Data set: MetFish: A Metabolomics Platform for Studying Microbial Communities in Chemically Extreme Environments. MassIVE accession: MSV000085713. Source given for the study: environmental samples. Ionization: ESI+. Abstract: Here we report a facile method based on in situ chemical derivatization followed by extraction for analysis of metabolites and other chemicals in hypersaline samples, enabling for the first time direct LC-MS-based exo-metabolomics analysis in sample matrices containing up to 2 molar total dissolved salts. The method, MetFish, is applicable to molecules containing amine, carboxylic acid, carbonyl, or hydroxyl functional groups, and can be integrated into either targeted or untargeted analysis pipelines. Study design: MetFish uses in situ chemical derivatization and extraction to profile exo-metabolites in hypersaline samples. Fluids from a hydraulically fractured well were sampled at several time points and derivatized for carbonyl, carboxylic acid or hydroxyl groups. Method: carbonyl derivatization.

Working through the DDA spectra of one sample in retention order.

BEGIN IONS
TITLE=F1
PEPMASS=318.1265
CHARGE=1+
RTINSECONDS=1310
132.081 29
156.081 9
157.089 243
158.093 20
160.076 67 C10H10NO+ (C6H10N2OS lost)
170.096 118 C12H12N+ (C4H8N2O2S lost)
171.104 882
172.076 155 C11H10NO+ (C5H10N2OS lost)
172.107 64
174.091 194
175.098 36
182.097 32
186.091 10
188.070 26
196.112 21
203.094 317
204.097 20
211.136 21
212.131 26
219.072 47
221.050 65
236.074 66 C12H14NO2S+ (C4H6N2 lost)
239.141 40
275.098 9
303.104 80
318.127 999 C16H20N3O2S+ precursor
END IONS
C16H20N3O2S+; most likely C16H19N3O2S as [M+H]+. No structure assigned. Class: Naphthalenes. (p = 0.98)

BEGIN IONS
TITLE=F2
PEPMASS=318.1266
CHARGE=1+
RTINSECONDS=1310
132.081 27
157.089 240
158.093 21
160.076 68 C10H10NO+ (C6H10N2OS lost)
170.096 122 C12H12N+ (C4H8N2O2S lost)
171.104 865
172.076 172 C11H10NO+ (C5H10N2OS lost)
172.107 57
174.091 170
175.098 40
182.096 30
186.091 12
187.100 10
188.071 12
196.113 27
202.087 19
203.094 316
204.097 21
211.135 26
212.130 35
219.071 47
221.050 52
234.058 11
236.073 53 C12H14NO2S+ (C4H6N2 lost)
239.142 41
275.097 11
303.104 76
318.127 999 C16H20N3O2S+ precursor
END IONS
C16H20N3O2S+; most likely C16H19N3O2S as [M+H]+. No structure assigned. Class: Naphthalenes. (p = 0.98)

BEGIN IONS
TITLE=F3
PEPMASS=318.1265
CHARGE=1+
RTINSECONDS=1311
132.081 34 C9H10N+ (C7H10N2O2S lost)
157.089 244
158.093 21
160.075 71 C10H10NO+ (C6H10N2OS lost)
170.096 121 C12H12N+ (C4H8N2O2S lost)
171.104 855
172.076 155 C11H10NO+ (C5H10N2OS lost)
172.108 80
174.091 184
175.099 46
182.097 25
186.091 18
188.071 18
196.112 22
203.094 287
204.097 18
211.136 21
212.131 34
219.071 49
221.051 51
236.074 66 C12H14NO2S+ (C4H6N2 lost)
239.141 37
290.120 9
303.103 79
318.127 999 C16H20N3O2S+ precursor
END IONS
C16H20N3O2S+; most likely C16H19N3O2S as [M+H]+. No structure assigned. Class: Naphthalenes. (p = 0.98)

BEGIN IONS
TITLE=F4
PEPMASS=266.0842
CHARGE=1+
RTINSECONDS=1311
156.081 69 C11H10N+ (C2H6O3S lost)
157.089 231
158.092 17
160.076 26
171.104 29
172.109 13
220.076 16
221.050 29
221.084 27
222.072 10
223.030 399
224.032 26
236.074 299 C12H14NO2S+ (CH2O lost)
237.077 27
238.053 999 C11H12NO3S+ (C2H4 lost)
239.056 71
251.061 112
266.084 202 C13H16NO3S+ precursor
END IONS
Tentative composition C13H16NO3S+. (p = 0.79)

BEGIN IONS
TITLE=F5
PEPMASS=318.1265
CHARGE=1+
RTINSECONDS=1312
132.081 39 C9H10N+ (C7H10N2O2S lost)
156.080 20
157.089 271
158.093 23
160.076 78 C10H10NO+ (C6H10N2OS lost)
170.096 116 C12H12N+ (C4H8N2O2S lost)
171.104 845
172.076 153 C11H10NO+ (C5H10N2OS lost)
172.107 66
174.091 165
175.098 45
182.096 29
186.092 16
188.071 23
196.112 28
202.086 16
203.094 316
204.097 22
211.136 22
212.131 24
219.071 40
221.050 55
234.058 10
236.074 61 C12H14NO2S+ (C4H6N2 lost)
239.141 44
275.096 20
303.103 83
318.127 999 C16H20N3O2S+ precursor
END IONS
C16H20N3O2S+; most likely C16H19N3O2S as [M+H]+. No structure assigned. Class: Naphthalenes. (p = 0.98)

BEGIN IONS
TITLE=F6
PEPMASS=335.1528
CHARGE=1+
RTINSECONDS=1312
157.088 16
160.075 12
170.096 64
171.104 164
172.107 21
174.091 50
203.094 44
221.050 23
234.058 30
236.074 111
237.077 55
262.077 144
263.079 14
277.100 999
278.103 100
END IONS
No confident match or formula.

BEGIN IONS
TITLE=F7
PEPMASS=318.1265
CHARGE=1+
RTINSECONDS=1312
132.081 42 C9H10N+ (C7H10N2O2S lost)
156.081 20
157.089 250
158.092 8
160.076 65 C10H10NO+ (C6H10N2OS lost)
170.097 120 C12H12N+ (C4H8N2O2S lost)
171.104 825
172.076 139 C11H10NO+ (C5H10N2OS lost)
172.107 59
174.091 182
175.099 37
182.097 26
186.091 22
188.070 12
196.112 20
203.094 314
204.097 32
211.137 11
212.131 29
219.070 42
221.051 55
236.075 66 C12H14NO2S+ (C4H6N2 lost)
239.142 31
275.098 21
303.103 70
318.127 999 C16H20N3O2S+ precursor
END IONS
C16H20N3O2S+; most likely C16H19N3O2S as [M+H]+. No structure assigned. Class: Naphthalenes. (p = 0.98)

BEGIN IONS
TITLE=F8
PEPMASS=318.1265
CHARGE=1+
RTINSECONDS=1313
132.081 36 C9H10N+ (C7H10N2O2S lost)
156.081 24
157.089 259
158.093 22
160.076 71 C10H10NO+ (C6H10N2OS lost)
170.097 116 C12H12N+ (C4H8N2O2S lost)
171.104 865
172.076 153 C11H10NO+ (C5H10N2OS lost)
172.107 69
173.080 11
174.091 181
175.099 39
182.096 32
186.091 25
188.070 18
196.113 33
203.094 295
204.098 20
211.138 33
212.131 11
219.071 45
221.051 53
236.074 69 C12H14NO2S+ (C4H6N2 lost)
239.142 42
275.097 11
303.103 79
318.127 999 C16H20N3O2S+ precursor
END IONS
C16H20N3O2S+; most likely C16H19N3O2S as [M+H]+. No structure assigned. (p = 0.98)

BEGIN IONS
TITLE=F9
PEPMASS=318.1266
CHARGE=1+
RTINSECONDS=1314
132.081 29
156.081 9
157.089 238
158.093 18
160.076 74 C10H10NO+ (C6H10N2OS lost)
170.096 128 C12H12N+ (C4H8N2O2S lost)
171.104 805
172.076 146 C11H10NO+ (C5H10N2OS lost)
172.107 73
174.091 154
175.098 36
182.096 20
186.091 15
188.071 9
196.112 18
203.094 280
204.097 17
211.137 16
212.131 24
219.071 35
221.050 52
236.074 49 C12H14NO2S+ (C4H6N2 lost)
239.142 36
275.097 9
303.103 74
318.127 999 C16H20N3O2S+ precursor
END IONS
C16H20N3O2S+; most likely C16H19N3O2S as [M+H]+. No structure assigned. Class: Naphthalenes. (p = 0.98)

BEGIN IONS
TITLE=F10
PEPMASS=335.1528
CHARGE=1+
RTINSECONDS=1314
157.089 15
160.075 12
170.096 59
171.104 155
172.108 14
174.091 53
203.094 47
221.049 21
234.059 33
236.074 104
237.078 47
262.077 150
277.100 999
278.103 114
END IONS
Not annotated.

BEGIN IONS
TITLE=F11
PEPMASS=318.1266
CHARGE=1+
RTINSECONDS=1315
132.081 34
156.081 18
157.089 253
160.076 75 C10H10NO+ (C6H10N2OS lost)
170.096 124 C12H12N+ (C4H8N2O2S lost)
171.104 891
172.076 155 C11H10NO+ (C5H10N2OS lost)
172.108 61
173.079 10
174.091 179
175.099 31
182.096 28
186.091 23
188.070 20
196.112 27
202.086 10
203.094 310
204.097 21
211.137 17
212.131 30
219.071 52
221.050 53
236.074 59 C12H14NO2S+ (C4H6N2 lost)
239.141 38
275.097 16
303.103 98
318.127 999 C16H20N3O2S+ precursor
END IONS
C16H20N3O2S+; most likely C16H19N3O2S as [M+H]+. No structure assigned. (p = 0.98)

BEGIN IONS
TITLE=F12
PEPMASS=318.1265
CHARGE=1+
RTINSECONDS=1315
132.081 37 C9H10N+ (C7H10N2O2S lost)
156.081 29
157.089 237
160.076 72 C10H10NO+ (C6H10N2OS lost)
170.096 142 C12H12N+ (C4H8N2O2S lost)
171.104 863
172.076 153 C11H10NO+ (C5H10N2OS lost)
172.108 77
173.079 11
174.091 176
175.098 30
182.097 25
186.091 19
188.070 21
196.113 34
203.094 309
204.097 25
211.137 19
212.131 25
219.072 48
221.050 47
236.073 48 C12H14NO2S+ (C4H6N2 lost)
239.140 48
275.097 19
303.104 70
318.127 999 C16H20N3O2S+ precursor
END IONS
C16H20N3O2S+; most likely C16H19N3O2S as [M+H]+. No structure assigned. Class: Naphthalenes. (p = 0.98)

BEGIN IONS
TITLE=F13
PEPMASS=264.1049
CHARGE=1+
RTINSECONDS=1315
156.081 12
160.076 22
171.104 376
172.076 14
172.108 41
174.013 13
174.091 36
187.099 27
202.068 22
203.094 69
204.048 54 C11H10NOS+ (C3H8O lost)
205.055 393
206.059 32
218.064 20
219.071 325
220.079 999 C12H14NOS+ (C2H4O lost)
221.082 85
236.074 29
249.082 215
250.085 23
264.105 568 C14H18NO2S+ precursor
END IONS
C14H18NO2S+; most likely C14H17NO2S as [M+H]+. No structure assigned. Class: Naphthalenes. (p = 0.96)

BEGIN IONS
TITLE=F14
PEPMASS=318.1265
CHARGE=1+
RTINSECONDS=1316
132.081 34 C9H10N+ (C7H10N2O2S lost)
146.096 9
156.081 24
157.089 280
158.093 10
160.075 75 C10H10NO+ (C6H10N2OS lost)
170.096 135 C12H12N+ (C4H8N2O2S lost)
171.104 829
172.076 138 C11H10NO+ (C5H10N2OS lost)
172.107 65
174.091 174
175.098 41
182.096 31
186.091 16
187.100 16
188.071 25
196.097 9
196.113 22
203.094 302
204.097 22
211.135 20
212.130 36
219.072 44
221.050 54
236.074 41 C12H14NO2S+ (C4H6N2 lost)
239.142 39
303.103 75
318.127 999 C16H20N3O2S+ precursor
END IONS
C16H20N3O2S+; most likely C16H19N3O2S as [M+H]+. No structure assigned. Class: Naphthalenes. (p = 0.98)

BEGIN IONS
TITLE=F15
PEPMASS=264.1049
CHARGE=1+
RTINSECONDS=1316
132.081 12
156.081 17
160.076 19
171.104 409
172.109 26
174.013 14
174.091 38
187.100 25
202.069 25
203.094 82
204.048 53 C11H10NOS+ (C3H8O lost)
205.056 419
206.059 30
218.063 19
219.071 362
220.079 999 C12H14NOS+ (C2H4O lost)
221.082 70
236.074 29
249.082 219
250.085 21
264.105 556 C14H18NO2S+ precursor
END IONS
C14H18NO2S+; most likely C14H17NO2S as [M+H]+. No structure assigned. Class: Naphthalenes. (p = 0.96)

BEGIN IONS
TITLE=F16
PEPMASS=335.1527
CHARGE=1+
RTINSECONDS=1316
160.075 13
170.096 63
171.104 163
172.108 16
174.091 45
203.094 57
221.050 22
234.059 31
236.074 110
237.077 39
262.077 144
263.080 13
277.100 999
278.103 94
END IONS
Unassigned.

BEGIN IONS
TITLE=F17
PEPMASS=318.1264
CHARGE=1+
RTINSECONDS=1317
132.081 40 C9H10N+ (C7H10N2O2S lost)
156.081 17
157.089 280
158.093 19
160.076 68 C10H10NO+ (C6H10N2OS lost)
170.096 127 C12H12N+ (C4H8N2O2S lost)
171.104 850
172.076 144 C11H10NO+ (C5H10N2OS lost)
172.108 55
174.091 176
175.099 39
182.096 21
186.091 9
187.098 9
188.071 21
196.113 18
203.094 324
204.097 23
211.136 24
212.131 21
219.070 31
221.050 50
236.073 49 C12H14NO2S+ (C4H6N2 lost)
239.142 35
275.097 17
290.120 19
303.104 70
318.127 999 C16H20N3O2S+ precursor
END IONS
C16H20N3O2S+; most likely C16H19N3O2S as [M+H]+. No structure assigned. (p = 0.98)

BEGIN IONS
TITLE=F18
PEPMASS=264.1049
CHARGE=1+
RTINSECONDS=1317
156.081 15
160.076 22
170.096 13
171.104 389
172.108 35
174.013 13
174.091 39
187.099 26
202.069 29
203.094 73
204.048 61 C11H10NOS+ (C3H8O lost)
205.056 414
206.059 34
218.064 18
219.071 324
220.079 999 C12H14NOS+ (C2H4O lost)
221.082 100
236.073 32
249.082 208
250.085 25
264.105 553 C14H18NO2S+ precursor
END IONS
C14H18NO2S+; most likely C14H17NO2S as [M+H]+. No structure assigned. Class: Naphthalenes. (p = 0.97)

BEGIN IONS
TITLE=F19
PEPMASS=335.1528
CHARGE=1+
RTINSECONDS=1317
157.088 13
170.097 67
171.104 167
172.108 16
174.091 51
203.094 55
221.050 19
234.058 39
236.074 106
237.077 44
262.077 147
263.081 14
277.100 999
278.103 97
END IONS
Unassigned.

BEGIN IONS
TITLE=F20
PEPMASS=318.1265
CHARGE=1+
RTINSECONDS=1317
132.081 27
156.081 21
157.089 261
158.093 20
160.076 85 C10H10NO+ (C6H10N2OS lost)
170.096 129 C12H12N+ (C4H8N2O2S lost)
171.104 849
172.076 165 C11H10NO+ (C5H10N2OS lost)
172.107 64
174.091 182
175.099 30
182.096 32
186.091 19
187.098 10
188.070 17
196.112 24
203.094 298
204.097 22
210.128 10
211.136 22
212.131 26
219.071 46
221.050 56
236.074 42 C12H14NO2S+ (C4H6N2 lost)
239.141 29
303.103 82
318.127 999 C16H20N3O2S+ precursor
END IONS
C16H20N3O2S+; most likely C16H19N3O2S as [M+H]+. No structure assigned. Class: Naphthalenes. (p = 0.98)

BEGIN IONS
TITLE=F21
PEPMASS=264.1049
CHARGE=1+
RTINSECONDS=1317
156.081 16
160.076 24
171.104 397
172.076 18
172.107 23
174.091 39
187.099 20
202.069 20
203.094 81
204.048 72 C11H10NOS+ (C3H8O lost)
205.055 442
206.058 27
218.063 18
219.071 354
220.079 999 C12H14NOS+ (C2H4O lost)
221.082 78
236.074 21
249.082 220
250.085 16
264.105 527 C14H18NO2S+ precursor
END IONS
C14H18NO2S+; most likely C14H17NO2S as [M+H]+. No structure assigned. Class: Naphthalenes. (p = 0.96)

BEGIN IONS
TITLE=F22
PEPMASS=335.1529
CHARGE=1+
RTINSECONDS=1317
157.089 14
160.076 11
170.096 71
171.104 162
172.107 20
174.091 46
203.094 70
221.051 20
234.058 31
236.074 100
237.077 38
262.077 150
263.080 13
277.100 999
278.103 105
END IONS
Not annotated.
